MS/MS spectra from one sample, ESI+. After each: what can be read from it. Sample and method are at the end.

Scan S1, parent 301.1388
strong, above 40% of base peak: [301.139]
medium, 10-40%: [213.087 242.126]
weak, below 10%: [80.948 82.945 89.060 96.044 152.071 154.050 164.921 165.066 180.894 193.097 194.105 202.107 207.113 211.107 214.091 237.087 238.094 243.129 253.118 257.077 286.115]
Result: Ion C13H21N2O6+, likely [M+H]+ of C13H20N2O6; structure open. Class: Carboxylic acids and derivatives. RT 0.4 min.
Annotated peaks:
193.097 = C10H13N2O2+
202.107 = C9H16NO4+ (C4H5NO2 lost)
213.087 = C9H13N2O4+ (C4H8O2 lost)
237.087 = C11H13N2O4+ (C2H8O2 lost)
242.126 = C11H18N2O4+•
253.118 = C12H17N2O4+ (CH4O2 lost)
257.077 = C10H13N2O6+ (C3H8 lost)
286.115 = C12H18N2O6+•
301.139 = C13H21N2O6+ (precursor)
Possible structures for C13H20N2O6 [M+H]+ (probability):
COC1=C(NC=CCO)CC(O)(CO)CC1=NCC(=O)O (in silico) (8%)
CC=CNC1=C(OC)C(=NCC(=O)O)C(O)C(O)(CO)C1 (in silico) (3%)
something else (89%)

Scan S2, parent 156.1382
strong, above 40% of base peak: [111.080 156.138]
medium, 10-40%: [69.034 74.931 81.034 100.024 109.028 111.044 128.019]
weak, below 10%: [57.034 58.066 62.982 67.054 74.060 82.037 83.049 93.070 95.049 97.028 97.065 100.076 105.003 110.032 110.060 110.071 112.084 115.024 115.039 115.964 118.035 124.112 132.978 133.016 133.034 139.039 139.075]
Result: Composition C9H18NO+; not identified further. RT 0.5 min.
Annotated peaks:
67.054 = C5H7+ (C4H11NO lost)
69.034 = C4H5O+ (C5H13N lost)
81.034 = C5H5O+ (C4H13N lost)
83.049 = C5H7O+ (C4H11N lost)
97.065 = C6H9O+ (C3H9N lost)
111.080 = C7H11O+ (C2H7N lost)
124.112 = C8H14N+ (CH4O lost)
156.138 = C9H18NO+ (precursor)

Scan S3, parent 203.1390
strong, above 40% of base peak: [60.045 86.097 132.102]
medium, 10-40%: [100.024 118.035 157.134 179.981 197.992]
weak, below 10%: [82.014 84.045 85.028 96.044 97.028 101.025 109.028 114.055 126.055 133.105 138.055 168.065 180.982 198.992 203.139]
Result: Ion C9H19N2O3+, likely [M+H]+ of C9H18N2O3; structure open. Class: Carboxylic acids and derivatives. RT 0.6 min.
Annotated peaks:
60.045 = C2H6NO+
86.097 = C5H12N+
96.044 = C5H6NO+
97.028 = C5H5O2+
109.028 = C6H5O2+ (C3H14N2O lost)
114.055 = C5H8NO2+ (C4H11NO lost)
126.055 = C6H8NO2+ (C3H11NO lost)
132.102 = C6H14NO2+ (C3H5NO lost)
157.134 = C8H17N2O+ (CH2O2 lost)
203.139 = C9H19N2O3+ (precursor)
Possible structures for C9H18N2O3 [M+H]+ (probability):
Ala-Ile, CCC(C)C(NC(=O)C(C)N)C(=O)O (30%)
Ala-Leu, CC(C)CC(NC(=O)C(C)N)C(=O)O (22%)
something else (48%)

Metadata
Source given for the study: environmental samples
Instrument: Q Exactive
Preparation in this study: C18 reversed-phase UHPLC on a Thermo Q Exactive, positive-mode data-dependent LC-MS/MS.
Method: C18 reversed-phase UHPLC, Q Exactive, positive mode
Data set: EMP 500 Metabolomics
Keywords: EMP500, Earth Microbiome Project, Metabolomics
